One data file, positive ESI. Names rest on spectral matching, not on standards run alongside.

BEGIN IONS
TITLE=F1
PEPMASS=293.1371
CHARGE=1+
157.049 100 C7H9O4+
153.090 70 C9H13O2+
247.168 35
107.086 33 C8H11+
135.080 28 C9H11O+
229.158 27
233.080 26 C13H13O4+ loss of C3H8O
115.039 18 C5H7O3+
129.018 17 C5H5O4+
109.101 14 C8H13+
211.147 13
95.086 13 C7H11+
275.164 13
125.096 10 C8H13O+
229.123 10 C15H17O2+ loss of CH2O2 + H2O
86.060 9
81.070 9 C6H9+
247.132 8 C15H19O3+ loss of CH2O2
END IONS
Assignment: The ion is C16H21O5+. Confidence 0.94. Retention time: 505 s.

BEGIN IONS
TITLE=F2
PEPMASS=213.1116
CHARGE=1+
167.106 100 C10H15O2+ loss of CH2O2
107.086 97 C8H11+
149.096 23 C10H13O+ loss of CH2O2 + H2O
121.101 17 C9H13+ loss of C2H4O4
177.091 13 C11H13O2+ loss of 2 H2O
69.070 12 C5H9+
109.101 11 C8H13+
195.066 10
81.070 9 C6H9+
93.070 9 C7H9+
95.086 8 C7H11+
79.055 8 C6H7+
135.116 8 C10H15+ loss of CH2O4
177.054 7
108.089 6
67.055 6 C5H7+
168.110 6
153.127 6
END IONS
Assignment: C11H17O4+; most likely C11H16O4 as [M+H]+. No structure assigned. Confidence 0.97. Retention time: 475 s.

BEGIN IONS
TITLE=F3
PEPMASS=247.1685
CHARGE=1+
247.168 100 precursor
95.086 91 C7H11+
151.148 75 C11H19+ loss of C5H4O2
229.159 61 C16H21O+ loss of H2O
109.101 44 C8H13+
81.070 42 C6H9+
175.147 36 C13H19+ loss of C3H4O2
201.163 36 C15H21+ loss of CH2O2
121.101 33 C9H13+
193.158 25 C13H21O+ loss of C3H2O
201.127 25 C14H17O+ loss of C2H6O
93.070 23 C7H9+
133.101 22 C10H13+
167.107 22 C10H15O2+ loss of C6H8
107.086 21 C8H11+
69.070 20 C5H9+
119.086 20 C9H11+
135.116 20 C10H15+
END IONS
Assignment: The ion is C16H23O2+. Confidence 0.99. Retention time: 493 s.

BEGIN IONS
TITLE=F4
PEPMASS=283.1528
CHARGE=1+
163.111 100 C11H15O+
101.060 84 C5H9O2+
105.070 84 C8H9+
121.101 64 C9H13+
191.106 62 C12H15O2+ loss of C3H8O3
93.070 50 C7H9+
145.101 43 C11H13+
79.055 42 C6H7+
165.091 42 C10H13O2+
123.044 37 C7H7O2+
111.081 37 C7H11O+
235.133 36 C14H19O3+ loss of CH4O2
119.086 34 C9H11+
219.138 34 C14H19O2+ loss of CH2O2 + H2O
147.080 34 C10H11O+
55.055 33 C4H7+
247.133 32 C15H19O3+ loss of 2 H2O
229.123 31 C15H17O2+ loss of 3 H2O
END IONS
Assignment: C15H23O5+; most likely C15H22O5 as [M+H]+. No structure assigned. Confidence 0.93. Retention time: 479 s.
Possible structures for C15H22O5 [M+H]+ (probability): artemisinin, CC1CCC2C(C)C(=O)OC3OC4(C)CCC1C32OO4 (11%); something else (89%)

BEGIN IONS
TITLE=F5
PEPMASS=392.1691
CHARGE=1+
137.059 100 C8H9O2+
149.023 30
189.090 27 C12H13O2+
233.080 23 C13H13O4+
311.126 15 C19H19O4+ loss of CH7NO3
175.075 14 C11H11O2+
138.063 7
157.065 7 C11H9O+
279.100 6 C18H15O3+
174.068 6
129.070 5 C10H9+
329.137 4 C19H21O5+ loss of CH5NO2
149.060 4 C9H9O2+
163.075 4 C10H11O2+
END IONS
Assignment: [M+NH4]+ of C20H22O7. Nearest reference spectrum Nortrachelogenin, COc1cc(CC2COC(=O)C2(O)Cc2ccc(O)c(OC)c2)ccc1O; the fit is partial, so an isomer is as likely. Class: Lignans, neolignans and related compounds / Furanoid lignans. Retention time: 493 s.

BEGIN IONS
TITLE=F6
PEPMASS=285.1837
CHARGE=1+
285.184 100 precursor
131.085 55 C10H11+
205.158 45 C14H21O+ loss of C5H4O
145.064 41 C10H9O+
177.090 36 C11H13O2+
85.065 31 C5H9O+
107.085 29 C8H11+
145.101 26 C11H13+
223.147 26
233.152 25 C15H21O2+ loss of C4H4
149.096 23 C10H13O+
197.132 22 C15H17+ loss of C4H8O2
157.101 20 C12H13+
211.111 20 C15H15O+ loss of C4H10O
81.070 18 C6H9+
161.096 18 C11H13O+
195.102 18
209.132 18 C16H17+ loss of C3H8O2
END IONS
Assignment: The ion is C19H25O2+. Confidence 1.00. Retention time: 501 s.

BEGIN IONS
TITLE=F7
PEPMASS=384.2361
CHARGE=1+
285.183 100 C19H25O2+ loss of CH9NO4
331.187 48
267.173 47 C19H23O+
303.195 45 C19H27O3+ loss of CH7NO3
257.190 42 C18H25O+
167.106 41 C10H15O2+
303.157 31
313.179 30 C20H25O3+ loss of H9NO3
225.128 24
239.179 21 C18H23+
291.159 19 C17H23O4+ loss of C3H11NO2
257.153 19 C17H21O2+
197.133 19 C15H17+
243.174 18 C17H23O+
227.143 17
285.150 17
107.086 12 C8H11+
175.112 11 C12H15O+
END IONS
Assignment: C20H34NO6+; most likely C20H30O6 as [M+NH4]+. No structure assigned. Confidence 0.97. Retention time: 490 s.

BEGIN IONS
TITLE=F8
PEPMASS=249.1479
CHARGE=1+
161.096 100 C11H13O+ loss of C4H8O2
167.107 36 C10H15O2+ loss of C5H6O
249.149 31 precursor
118.078 31 C9H10+•
179.106 29 C11H15O2+ loss of C4H6O
114.091 27
107.086 23 C8H11+
95.086 22 C7H11+
133.101 22 C10H13+
203.143 20 C14H19O+ loss of CH2O2
231.138 20 C15H19O2+ loss of H2O
97.065 20 C6H9O+
107.049 19 C7H7O+
109.101 12 C8H13+
81.070 12 C6H9+
121.101 11 C9H13+
119.085 11 C9H11+
93.070 10 C7H9+
END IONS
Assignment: The ion is C15H21O3+. Confidence 1.00. Retention time: 476 s.

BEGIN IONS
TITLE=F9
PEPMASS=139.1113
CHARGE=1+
139.111 100 precursor
83.050 84 C5H7O+ loss of C4H8
93.070 73 C7H9+ loss of C2H6O
56.965 62
121.101 59 C9H13+ loss of H2O
95.086 52 C7H11+ loss of C2H4O
81.070 41 C6H9+ loss of C3H6O
122.060 39
97.065 35 C6H9O+ loss of C3H6
69.070 35 C5H9+ loss of C4H6O
79.054 22 C6H7+ loss of C3H8O
94.065 17
121.028 10
95.050 10 C6H7O+ loss of C3H8
121.065 9
91.054 9 C7H7+ loss of C2H8O
67.055 9 C5H7+ loss of C4H8O
111.080 8 C7H11O+ loss of C2H4
END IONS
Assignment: The ion is C9H15O+. Confidence 1.00. Retention time: 470 s.

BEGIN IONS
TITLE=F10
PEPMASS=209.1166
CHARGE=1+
107.086 100 C8H11+
151.075 84 C9H11O2+ loss of C3H6O
105.070 81 C8H9+
79.055 73 C6H7+
191.106 59 C12H15O2+ loss of H2O
163.111 48 C11H15O+ loss of CH2O2
59.050 43 C3H7O+
145.101 42 C11H13+ loss of CH2O2 + H2O
121.101 35 C9H13+ loss of C3H4O3
149.096 34 C10H13O+ loss of C2H4O2
209.117 33 precursor
95.086 27 C7H11+
123.081 26 C8H11O+ loss of C4H6O2
93.070 26 C7H9+
81.070 24 C6H9+
191.071 14
149.132 13
67.055 13 C5H7+
END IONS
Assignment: The ion is C12H17O3+. Confidence 1.00. Retention time: 481 s.

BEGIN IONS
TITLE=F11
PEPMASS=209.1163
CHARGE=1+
163.111 100 C11H15O+ loss of CH2O2
125.023 54 C6H5O3+ loss of C6H12
145.101 43 C11H13+ loss of CH2O2 + H2O
59.050 38 C3H7O+
93.070 37 C7H9+
107.086 36 C8H11+
135.116 33 C10H15+ loss of C2H2O3
81.070 24 C6H9+
149.096 22 C10H13O+ loss of C2H4O2
191.143 22
151.112 22 C10H15O+ loss of C2H2O2
95.086 21 C7H11+
149.132 21
109.101 20 C8H13+
121.101 18 C9H13+ loss of C3H4O3
191.107 18 C12H15O2+ loss of H2O
79.055 18 C6H7+
133.101 17 C10H13+ loss of C2H4O3
END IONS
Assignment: The ion is C12H17O3+. Confidence 1.00. Retention time: 502 s.

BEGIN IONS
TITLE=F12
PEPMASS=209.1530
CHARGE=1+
133.101 100 C10H13+ loss of C3H8O2
181.085 76
105.070 52 C8H9+
107.086 50 C8H11+
191.106 49
59.050 46 C3H7O+
145.101 44 C11H13+ loss of C2H8O2
191.143 42 C13H19O+ loss of H2O
93.070 35 C7H9+
79.055 34 C6H7+
209.151 34 precursor
163.111 34 C11H15O+ loss of C2H6O
173.096 33
95.086 32 C7H11+
81.070 31 C6H9+
151.075 30 C9H11O2+ loss of C4H10
131.086 28 C10H11+ loss of C3H10O2
149.133 27 C11H17+ loss of C2H4O2
END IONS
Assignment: The ion is C13H21O2+. Confidence 1.00. Retention time: 488 s.

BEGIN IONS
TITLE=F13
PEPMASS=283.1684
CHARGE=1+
283.168 100 precursor
85.065 88 C5H9O+
265.159 36 C19H21O+ loss of H2O
225.127 23 C16H17O+ loss of C3H6O
250.134 12 C18H18O+•
219.137 12 C14H19O2+ loss of C5H4
95.086 11 C7H11+
199.111 9 C14H15O+ loss of C5H8O
237.163 9 C18H21+ loss of CH2O2
161.096 9 C11H13O+
239.164 8
195.116 8 C15H15+ loss of C4H8O2
123.080 6 C8H11O+
81.070 6 C6H9+
143.085 5 C11H11+
131.085 3
173.132 3
117.070 3
END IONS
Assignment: The ion is C19H23O2+. Confidence 0.99. Retention time: 504 s.

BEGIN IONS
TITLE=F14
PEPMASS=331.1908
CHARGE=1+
91.055 100 C7H7+
279.122 61
98.984 56
251.127 50 C14H19O4+ loss of C6H8
149.023 46 C8H5O3+
167.106 46 C10H15O2+
233.117 37 C14H17O3+ loss of C6H10O
267.174 34 C19H23O+ loss of CH2O2 + H2O
285.184 34 C19H25O2+ loss of CH2O2
331.191 31 precursor
205.122 29 C13H17O2+
231.137 28 C15H19O2+
159.117 23 C12H15+
215.107 22 C14H15O2+
107.086 22 C8H11+
95.086 22 C7H11+
81.070 21 C6H9+
203.107 17 C13H15O2+
END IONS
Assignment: The ion is C20H27O4+. Confidence 1.00. Retention time: 476 s.

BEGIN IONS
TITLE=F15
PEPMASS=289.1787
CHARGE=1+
119.085 100 C9H11+
289.180 72 precursor
243.174 45 C17H23O+ loss of CH2O2
161.059 40 C10H9O2+
171.081 38 C12H11O+
109.101 36 C8H13+
95.086 30 C7H11+
135.080 30 C9H11O+
107.049 30 C7H7O+
227.143 27 C16H19O+ loss of C2H6O2
81.070 26 C6H9+
225.164 25 C17H21+ loss of CH2O2 + H2O
243.138 23 C16H19O2+ loss of C2H6O
207.138 22 C13H19O2+ loss of C5H6O
271.170 22 C18H23O2+ loss of H2O
95.050 21 C6H7O+
147.117 20 C11H15+
243.211 20
END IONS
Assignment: The ion is C18H25O3+. Confidence 1.00. Retention time: 493 s.

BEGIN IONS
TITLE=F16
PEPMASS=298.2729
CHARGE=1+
280.263 100 C18H34NO+ loss of H2O
86.060 86
95.086 53 C7H11+
81.070 47 C6H9+
133.065 37
69.070 36 C5H9+
109.101 35 C8H13+
217.122 32
207.138 32
263.128 28
253.195 28
105.070 28 C8H9+
235.133 26
133.101 26 C10H13+
147.117 25 C11H15+
121.101 24 C9H13+
107.086 24 C8H11+
93.070 24 C7H9+
END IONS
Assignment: The ion is C18H36NO2+. Confidence 0.98. Retention time: 485 s.

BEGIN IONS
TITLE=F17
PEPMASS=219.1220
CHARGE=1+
155.106 100 C9H15O2+ loss of CH2O2 + H2O
109.101 79 C8H13+
201.054 37
173.117 33 C9H17O3+ loss of CH2O2
173.059 30
67.055 29 C5H7+
119.085 18 C9H11+
95.086 17 C7H11+
137.096 17 C9H13O+ loss of CH6O4
81.070 13 C6H9+
145.065 13
201.164 12
177.054 11
159.117 11
189.092 9
139.111 9 C9H15O+ loss of CH4O4
121.101 9 C9H13+ loss of CH6O5
107.086 8 C8H11+
END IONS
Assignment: C10H19O5+; most likely C10H18O5 as [M+H]+. No structure assigned. Confidence 0.92. Retention time: 470 s.
Possible structures for C10H18O5 [M+H]+ (probability): 2-Hydroxydecanedioic acid, O=C(O)CCCCCCCC(O)C(=O)O (44%); something else (56%)

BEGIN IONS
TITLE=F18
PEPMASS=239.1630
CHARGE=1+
105.034 100 C7H5O+
163.075 99
59.050 41 C3H7O+
119.086 20 C9H11+
95.086 19 C7H11+
149.023 18
103.076 17 C5H11O2+
81.070 14 C6H9+
91.054 14 C7H7+
123.080 13 C8H11O+
175.148 12 C13H19+ loss of CH2O2 + H2O
221.153 11 C14H21O2+ loss of H2O
161.132 10 C12H17+ loss of C2H6O3
121.101 10 C9H13+
239.163 10 precursor
147.116 9 C11H15+ loss of C3H8O3
133.101 9 C10H13+
193.159 9 C13H21O+ loss of CH2O2
END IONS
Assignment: The ion is C14H23O3+. Confidence 0.99. Retention time: 483 s.

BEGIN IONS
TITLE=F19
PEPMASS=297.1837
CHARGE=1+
297.184 100 precursor
251.179 79 C19H23+ loss of CH2O2
133.064 64 C9H9O+
145.101 46 C11H13+
233.153 35 C15H21O2+ loss of C5H4
107.049 29 C7H7O+
195.116 22 C15H15+
107.085 21 C8H11+
209.132 19 C16H17+ loss of C4H8O2
282.160 19 C19H22O2+•
149.023 16
236.155 15 C18H20+•
131.085 14 C10H11+
157.101 14 C12H13+
95.086 14 C7H11+
215.143 10 C15H19O+ loss of C5H6O
280.262 10
252.183 10
END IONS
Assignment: The ion is C20H25O2+. Confidence 1.00. Retention time: 502 s.

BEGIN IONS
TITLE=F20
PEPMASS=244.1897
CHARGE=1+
226.179 100 C13H24NO2+ loss of H2O
180.174 53 C12H22N+ loss of CH2O2 + H2O
163.147 37 C12H19+ loss of CH7NO3
208.169 33 C13H22NO+ loss of 2 H2O
81.070 20 C6H9+
121.101 14 C9H13+
95.086 13 C7H11+
181.158 12 C12H21O+ loss of CH5NO2
163.111 12 C11H15O+ loss of C2H11NO2
198.185 10 C12H24NO+ loss of CH2O2
173.132 10 C13H17+ loss of H9NO3
83.086 10 C6H11+
107.086 9 C8H11+
227.183 8
97.065 7 C6H9O+
109.101 7 C8H13+
135.117 6 C10H15+
209.173 6
END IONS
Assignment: C13H26NO3+; most likely C13H25NO3 as [M+H]+. No structure assigned. Likely class: Fatty Acyls. Confidence 0.96. Retention time: 505 s.
Possible structures for C13H25NO3 [M+H]+ (probability): 13-amino-13-oxotridecanoic acid, NC(=O)CCCCCCCCCCCC(=O)O (in silico) (21%); something else (79%)

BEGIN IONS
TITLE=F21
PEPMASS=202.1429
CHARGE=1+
121.101 100 C9H13+ loss of CH7NO3
167.106 52 C10H15O2+ loss of H2O + NH3
139.111 40 C9H15O+ loss of CH5NO2
93.070 27 C7H9+
133.064 16
57.034 16 C3H5O+
149.095 15 C10H13O+ loss of 2 H2O + NH3
79.055 14 C6H7+
71.013 12 C3H3O2+
95.086 11 C7H11+
107.085 7 C8H11+ loss of C2H9NO3
81.070 7 C6H9+
83.086 6 C6H11+
115.054 6
157.049 5
175.112 5
122.105 5
67.055 5 C5H7+
END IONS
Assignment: C10H20NO3+; most likely C10H16O3 as [M+NH4]+. No structure assigned. Confidence 0.99. Retention time: 501 s.

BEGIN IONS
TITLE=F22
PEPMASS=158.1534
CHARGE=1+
158.154 100 precursor
102.091 40 C5H12NO+ loss of C4H8
117.959 5
95.086 5 C7H11+ loss of C2H9NO
131.085 3
106.992 2
71.050 1
141.091 1
117.070 1
59.049 1
103.095 1
57.071 1
78.997 1
67.055 1
END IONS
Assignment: C9H20NO+; most likely C9H19NO as [M+H]+. No structure assigned. Confidence 0.93. Retention time: 497 s.

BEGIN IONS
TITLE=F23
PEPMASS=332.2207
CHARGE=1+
297.184 100 C20H25O2+ loss of H2O + NH3
269.189 41 C19H25O+ loss of CH5NO2
315.194 21 C20H27O3+ loss of NH3
251.179 19 C19H23+ loss of CH7NO3
298.187 16
287.199 8 C19H27O2+ loss of CH3NO
211.147 8 C16H19+
267.174 7 C19H23O+ loss of CH7NO2
60.045 5
270.192 5
145.064 4 C10H9O+
107.086 4
147.080 4
147.116 4
195.116 4
107.049 4
157.101 3
95.086 3
END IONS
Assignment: The ion is C20H30NO3+. Confidence 1.00. Retention time: 505 s.

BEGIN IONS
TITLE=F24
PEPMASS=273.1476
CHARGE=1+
255.137 100 C17H19O2+ loss of H2O
227.142 94 C16H19O+ loss of CH2O2
237.145 29
125.096 29 C8H13O+
81.070 28 C6H9+
191.142 27 C13H19O+ loss of C4H2O2
219.138 27 C14H19O2+ loss of C3H2O
107.086 24 C8H11+
173.133 23 C13H17+
57.071 23 C4H9+
183.117 21 C14H15+ loss of C3H6O3
131.086 21 C10H11+
133.101 20 C10H13+
119.086 20 C9H11+
95.086 19 C7H11+
148.060 19
211.112 17 C15H15O+ loss of C2H6O2
209.133 16 C16H17+ loss of CH2O2 + H2O
END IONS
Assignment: The ion is C17H21O3+. Confidence 1.00. Retention time: 489 s.

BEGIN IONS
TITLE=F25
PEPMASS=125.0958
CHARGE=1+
125.096 100 precursor
79.055 43 C6H7+ loss of C2H6O
107.085 35 C8H11+ loss of H2O
81.070 30 C6H9+ loss of C2H4O
55.055 28 C4H7+ loss of C4H6O
97.065 22 C6H9O+ loss of C2H4
69.034 20 C4H5O+ loss of C4H8
83.050 19 C5H7O+ loss of C3H6
84.960 18
111.021 9
69.070 8 C5H9+ loss of C3H4O
97.029 8
67.055 6 C5H7+ loss of C3H6O
55.018 6 C3H3O+ loss of C5H10
97.101 6 C7H13+ loss of CO
79.018 6
81.015 5
101.861 5
END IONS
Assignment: The ion is C8H13O+. Confidence 0.99. Retention time: 480 s.

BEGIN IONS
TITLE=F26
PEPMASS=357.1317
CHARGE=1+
137.059 100 C8H9O2+
189.091 60 C12H13O2+
175.075 33 C11H11O2+
161.096 32 C11H13O+
157.064 26 C11H9O+
233.081 25 C13H13O4+
249.185 22
275.164 21
311.127 20 C19H19O4+ loss of CH2O2
129.070 19 C10H9+
177.091 19 C11H13O2+
279.100 17 C18H15O3+ loss of C2H6O3
231.138 16
174.067 15 C11H10O2+•
275.128 15 C16H19O4+ loss of C4H2O2
277.143 15
133.101 14 C10H13+
149.059 13 C9H9O2+
END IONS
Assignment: The ion is C20H21O6+. Confidence 1.00. Retention time: 495 s.

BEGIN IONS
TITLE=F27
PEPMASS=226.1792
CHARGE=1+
180.174 100 C12H22N+ loss of CH2O2
226.180 64 precursor
163.148 63 C12H19+ loss of CH5NO2
121.101 60 C9H13+
163.111 59 C11H15O+ loss of C2H9NO
81.070 58 C6H9+
114.091 55 C6H12NO+
107.086 51 C8H11+
95.086 51 C7H11+
181.122 42 C11H17O2+ loss of C2H7N
93.070 39 C7H9+
109.101 39 C8H13+
83.086 38 C6H11+
135.117 33 C10H15+ loss of C3H9NO2
208.170 29 C13H22NO+ loss of H2O
145.101 29 C11H13+ loss of C2H11NO2
117.980 28
209.117 28
END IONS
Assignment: The ion is C13H24NO2+. Confidence 0.97. Retention time: 505 s.

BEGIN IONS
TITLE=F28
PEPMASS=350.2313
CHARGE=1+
315.194 100 C20H27O3+ loss of H2O + NH3
297.184 66 C20H25O2+ loss of 2 H2O + NH3
251.179 51 C19H23+ loss of CH9NO4
269.189 29 C19H25O+ loss of CH7NO3
316.198 16
298.187 9
257.189 9 C18H25O+ loss of C2H7NO3
252.182 8
107.085 7 C8H11+
287.199 7 C19H27O2+ loss of CH5NO2
145.101 6 C11H13+
333.202 6
195.116 5
211.147 5
285.184 5 C19H25O2+ loss of CH7NO2
270.192 4
153.090 4
157.101 4
END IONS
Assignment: The ion is C20H32NO4+. Confidence 1.00. Retention time: 504 s.

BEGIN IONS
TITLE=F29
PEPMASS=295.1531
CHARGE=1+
157.049 100 C7H9O4+
231.138 47 C15H19O2+ loss of CH2O2 + H2O
245.116 17 C15H17O3+ loss of CH6O2
115.039 16 C5H7O3+
203.143 15 C14H19O+ loss of C2H4O4
129.018 15 C5H5O4+
219.065 14
295.152 12 precursor
158.052 12
213.127 11 C15H17O+ loss of CH6O4
249.146 10
175.111 10 C12H15O+
149.023 10 C8H5O3+
95.086 8 C7H11+
173.095 8 C12H13O+
227.106 8 C15H15O2+ loss of CH8O3
133.049 8 C5H9O4+
185.133 7 C14H17+
END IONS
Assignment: C16H23O5+; most likely C16H22O5 as [M+H]+. No structure assigned. Confidence 0.81. Retention time: 487 s.

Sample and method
Organisms in the study include: Bacteria, Fungi
MS platform: Q Exactive Plus
Study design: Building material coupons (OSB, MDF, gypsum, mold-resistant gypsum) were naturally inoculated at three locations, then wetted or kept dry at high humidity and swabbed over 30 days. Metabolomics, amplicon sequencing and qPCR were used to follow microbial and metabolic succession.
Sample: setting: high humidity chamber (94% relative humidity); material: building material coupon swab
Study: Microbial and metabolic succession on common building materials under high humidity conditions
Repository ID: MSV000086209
